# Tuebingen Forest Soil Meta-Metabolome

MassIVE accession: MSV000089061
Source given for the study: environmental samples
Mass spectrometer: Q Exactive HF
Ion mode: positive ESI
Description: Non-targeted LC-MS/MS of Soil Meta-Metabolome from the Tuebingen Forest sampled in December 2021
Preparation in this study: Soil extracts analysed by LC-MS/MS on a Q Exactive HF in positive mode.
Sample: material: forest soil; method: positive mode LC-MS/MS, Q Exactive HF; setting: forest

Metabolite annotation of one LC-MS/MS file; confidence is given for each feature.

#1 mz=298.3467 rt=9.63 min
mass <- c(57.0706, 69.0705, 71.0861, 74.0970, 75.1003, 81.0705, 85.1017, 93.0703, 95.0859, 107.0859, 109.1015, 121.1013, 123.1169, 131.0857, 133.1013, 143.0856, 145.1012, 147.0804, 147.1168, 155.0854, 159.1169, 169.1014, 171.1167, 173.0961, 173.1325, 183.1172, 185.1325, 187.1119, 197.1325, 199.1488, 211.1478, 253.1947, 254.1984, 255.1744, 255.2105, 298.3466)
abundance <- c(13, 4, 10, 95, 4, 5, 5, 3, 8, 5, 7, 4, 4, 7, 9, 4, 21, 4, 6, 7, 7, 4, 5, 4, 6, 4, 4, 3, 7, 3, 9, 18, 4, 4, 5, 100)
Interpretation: Composition C20H44N+; not identified further. Likely class: Organonitrogen compounds. Confidence 0.96.
Fragment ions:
  m/z 57.0706 C4H9+
  m/z 69.0705 C5H9+
  m/z 71.0861 C5H11+
  m/z 74.0970 C4H12N+
  m/z 85.1017 C6H13+
  m/z 298.3466 C20H44N+ precursor

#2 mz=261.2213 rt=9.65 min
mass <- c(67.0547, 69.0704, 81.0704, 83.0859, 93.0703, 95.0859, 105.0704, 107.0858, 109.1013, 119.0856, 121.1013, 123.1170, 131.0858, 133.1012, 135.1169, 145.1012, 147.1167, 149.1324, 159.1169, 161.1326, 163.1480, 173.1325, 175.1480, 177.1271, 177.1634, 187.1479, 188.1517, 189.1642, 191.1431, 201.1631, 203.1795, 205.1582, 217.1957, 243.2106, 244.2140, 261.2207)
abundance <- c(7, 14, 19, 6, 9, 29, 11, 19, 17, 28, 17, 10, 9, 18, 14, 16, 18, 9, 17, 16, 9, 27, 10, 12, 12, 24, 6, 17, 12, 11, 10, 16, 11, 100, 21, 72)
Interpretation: Composition C18H29O+; not identified further. Confidence 1.00.
Fragment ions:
  m/z 67.0547 C5H7+
  m/z 69.0704 C5H9+
  m/z 81.0704 C6H9+
  m/z 83.0859 C6H11+
  m/z 93.0703 C7H9+
  m/z 95.0859 C7H11+
  m/z 105.0704 C8H9+
  m/z 107.0858 C8H11+
  m/z 109.1013 C8H13+
  m/z 119.0856 C9H11+
  m/z 123.1170 C9H15+
  m/z 131.0858 C10H11+
  m/z 135.1169 C10H15+
  m/z 145.1012 C11H13+
  m/z 147.1167 C11H15+
  m/z 149.1324 C11H17+
  m/z 159.1169 C12H15+
  m/z 161.1326 C12H17+
  m/z 163.1480 C12H19+ (loss of C6H10O)
  m/z 173.1325 C13H17+ (loss of C5H12O)
  m/z 175.1480 C13H19+ (loss of C5H10O)
  m/z 177.1271 C12H17O+ (loss of C6H12)
  m/z 177.1634 C13H21+ (loss of C5H8O)
  m/z 187.1479 C14H19+ (loss of C4H10O)
  m/z 189.1642 C14H21+ (loss of C4H8O)
  m/z 191.1431 C13H19O+ (loss of C5H10)
  m/z 203.1795 C15H23+ (loss of C3H6O)
  m/z 205.1582 C14H21O+ (loss of C4H8)
  m/z 217.1957 C16H25+ (loss of C2H4O)
  m/z 243.2106 C18H27+ (loss of H2O)
  m/z 261.2207 C18H29O+ precursor

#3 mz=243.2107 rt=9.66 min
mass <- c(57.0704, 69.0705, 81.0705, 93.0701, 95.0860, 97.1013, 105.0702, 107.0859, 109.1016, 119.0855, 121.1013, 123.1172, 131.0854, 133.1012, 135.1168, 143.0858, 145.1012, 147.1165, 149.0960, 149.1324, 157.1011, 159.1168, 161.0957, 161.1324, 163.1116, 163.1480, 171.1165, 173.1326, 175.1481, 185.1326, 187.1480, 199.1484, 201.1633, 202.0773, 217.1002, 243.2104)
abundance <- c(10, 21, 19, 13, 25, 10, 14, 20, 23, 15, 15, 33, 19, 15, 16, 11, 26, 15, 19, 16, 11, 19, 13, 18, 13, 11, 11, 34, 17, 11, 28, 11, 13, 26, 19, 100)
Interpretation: Composition C18H27+; not identified further. Possibly formed in the source. Confidence 0.92.
Fragment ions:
  m/z 57.0704 C4H9+
  m/z 69.0705 C5H9+
  m/z 81.0705 C6H9+
  m/z 93.0701 C7H9+
  m/z 95.0860 C7H11+
  m/z 97.1013 C7H13+
  m/z 105.0702 C8H9+
  m/z 107.0859 C8H11+
  m/z 109.1016 C8H13+
  m/z 119.0855 C9H11+
  m/z 123.1172 C9H15+
  m/z 131.0854 C10H11+
  m/z 135.1168 C10H15+
  m/z 143.0858 C11H11+
  m/z 145.1012 C11H13+ (loss of C7H14)
  m/z 147.1165 C11H15+ (loss of C7H12)
  m/z 149.1324 C11H17+ (loss of C7H10)
  m/z 157.1011 C12H13+ (loss of C6H14)
  m/z 159.1168 C12H15+ (loss of C6H12)
  m/z 161.1324 C12H17+ (loss of C6H10)
  m/z 163.1480 C12H19+ (loss of C6H8)
  m/z 171.1165 C13H15+ (loss of C5H12)
  m/z 173.1326 C13H17+ (loss of C5H10)
  m/z 175.1481 C13H19+ (loss of C5H8)
  m/z 185.1326 C14H17+ (loss of C4H10)
  m/z 187.1480 C14H19+ (loss of C4H8)
  m/z 199.1484 C15H19+ (loss of C3H8)
  m/z 201.1633 C15H21+ (loss of C3H6)
  m/z 243.2104 C18H27+ precursor

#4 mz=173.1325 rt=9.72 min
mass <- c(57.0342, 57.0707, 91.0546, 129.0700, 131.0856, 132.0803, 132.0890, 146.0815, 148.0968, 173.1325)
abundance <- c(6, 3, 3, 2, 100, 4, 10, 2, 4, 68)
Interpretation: Composition C13H17+; not identified further. Confidence 0.97.
Fragment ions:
  m/z 131.0856 C10H11+ (loss of C3H6)
  m/z 173.1325 C13H17+ precursor

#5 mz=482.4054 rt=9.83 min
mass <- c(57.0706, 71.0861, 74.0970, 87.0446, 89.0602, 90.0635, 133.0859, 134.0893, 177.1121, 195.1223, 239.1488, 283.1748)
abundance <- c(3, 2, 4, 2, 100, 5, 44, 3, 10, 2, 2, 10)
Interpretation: Ion C25H56NO7+, likely [M+NH4]+ of C25H52O7; structure open. Likely class: Organooxygen compounds. Confidence 0.93.
Possible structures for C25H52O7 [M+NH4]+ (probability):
  21% CCCCCCCCCCCCCOCCOCCOCCOCCOCCOCCO
  12% CCCCCCCCCCCC(C)OCCOCCOCCOCCOCCOCCO (in silico)
  3% CC(C)CCCCCCCCCCOCCOCCOCCOCCOCCOCCO
  64% something else
Fragment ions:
  m/z 283.1748 C12H27O7+

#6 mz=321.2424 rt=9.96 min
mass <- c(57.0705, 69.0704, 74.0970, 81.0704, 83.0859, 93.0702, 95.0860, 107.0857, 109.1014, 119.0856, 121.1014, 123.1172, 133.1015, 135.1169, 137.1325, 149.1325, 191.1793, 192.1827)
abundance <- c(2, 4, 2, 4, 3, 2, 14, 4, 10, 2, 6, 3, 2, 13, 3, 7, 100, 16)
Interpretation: Composition C20H33O3+; not identified further. Confidence 1.00.
Fragment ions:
  m/z 69.0704 C5H9+
  m/z 81.0704 C6H9+
  m/z 95.0860 C7H11+
  m/z 107.0857 C8H11+
  m/z 109.1014 C8H13+
  m/z 135.1169 C10H15+
  m/z 149.1325 C11H17+
  m/z 191.1793 C14H23+

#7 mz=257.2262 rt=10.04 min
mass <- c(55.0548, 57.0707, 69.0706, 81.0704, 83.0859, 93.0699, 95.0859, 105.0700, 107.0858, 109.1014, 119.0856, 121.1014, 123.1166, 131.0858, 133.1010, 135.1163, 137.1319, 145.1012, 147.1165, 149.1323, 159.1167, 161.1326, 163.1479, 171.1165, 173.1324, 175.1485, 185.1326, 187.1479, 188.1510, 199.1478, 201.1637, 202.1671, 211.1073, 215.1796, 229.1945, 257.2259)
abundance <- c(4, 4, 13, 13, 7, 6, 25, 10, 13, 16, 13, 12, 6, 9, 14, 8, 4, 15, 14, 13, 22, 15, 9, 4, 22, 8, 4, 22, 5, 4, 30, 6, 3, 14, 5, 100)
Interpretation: Composition C19H29+; not identified further. Confidence 1.00.
Fragment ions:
  m/z 55.0548 C4H7+
  m/z 57.0707 C4H9+
  m/z 69.0706 C5H9+
  m/z 81.0704 C6H9+
  m/z 83.0859 C6H11+
  m/z 93.0699 C7H9+
  m/z 95.0859 C7H11+
  m/z 105.0700 C8H9+
  m/z 107.0858 C8H11+
  m/z 109.1014 C8H13+
  m/z 119.0856 C9H11+
  m/z 123.1166 C9H15+
  m/z 131.0858 C10H11+
  m/z 135.1163 C10H15+
  m/z 137.1319 C10H17+
  m/z 145.1012 C11H13+
  m/z 147.1165 C11H15+
  m/z 149.1323 C11H17+
  m/z 159.1167 C12H15+ (loss of C7H14)
  m/z 161.1326 C12H17+ (loss of C7H12)
  m/z 163.1479 C12H19+ (loss of C7H10)
  m/z 171.1165 C13H15+ (loss of C6H14)
  m/z 173.1324 C13H17+ (loss of C6H12)
  m/z 175.1485 C13H19+ (loss of C6H10)
  m/z 185.1326 C14H17+ (loss of C5H12)
  m/z 187.1479 C14H19+ (loss of C5H10)
  m/z 199.1478 C15H19+ (loss of C4H10)
  m/z 201.1637 C15H21+ (loss of C4H8)
  m/z 215.1796 C16H23+ (loss of C3H6)
  m/z 229.1945 C17H25+ (loss of C2H4)
  m/z 257.2259 C19H29+ precursor

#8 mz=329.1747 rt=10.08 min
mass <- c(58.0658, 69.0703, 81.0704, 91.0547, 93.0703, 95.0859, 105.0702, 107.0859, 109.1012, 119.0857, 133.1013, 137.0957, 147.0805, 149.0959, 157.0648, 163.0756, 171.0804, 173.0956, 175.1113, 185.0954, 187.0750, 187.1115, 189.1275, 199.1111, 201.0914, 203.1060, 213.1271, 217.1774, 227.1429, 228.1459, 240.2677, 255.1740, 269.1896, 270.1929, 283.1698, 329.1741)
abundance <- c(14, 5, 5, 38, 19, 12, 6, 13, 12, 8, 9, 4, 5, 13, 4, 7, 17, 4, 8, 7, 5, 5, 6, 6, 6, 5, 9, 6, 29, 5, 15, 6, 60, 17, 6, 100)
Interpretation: Composition C20H25O4+; not identified further. Confidence 0.98.
Fragment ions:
  m/z 69.0703 C5H9+
  m/z 81.0704 C6H9+
  m/z 91.0547 C7H7+
  m/z 93.0703 C7H9+
  m/z 95.0859 C7H11+
  m/z 105.0702 C8H9+
  m/z 107.0859 C8H11+
  m/z 109.1012 C8H13+
  m/z 119.0857 C9H11+
  m/z 137.0957 C9H13O+
  m/z 147.0805 C10H11O+
  m/z 149.0959 C10H13O+
  m/z 157.0648 C11H9O+
  m/z 163.0756 C10H11O2+
  m/z 171.0804 C12H11O+
  m/z 173.0956 C12H13O+
  m/z 175.1113 C12H15O+
  m/z 185.0954 C13H13O+
  m/z 187.0750 C12H11O2+
  m/z 187.1115 C13H15O+
  m/z 189.1275 C13H17O+
  m/z 199.1111 C14H15O+
  m/z 201.0914 C13H13O2+
  m/z 203.1060 C13H15O2+
  m/z 213.1271 C15H17O+
  m/z 227.1429 C16H19O+
  m/z 255.1740 C18H23O+ (loss of C2H2O3)
  m/z 283.1698 C19H23O2+ (loss of CH2O2)
  m/z 329.1741 C20H25O4+ precursor
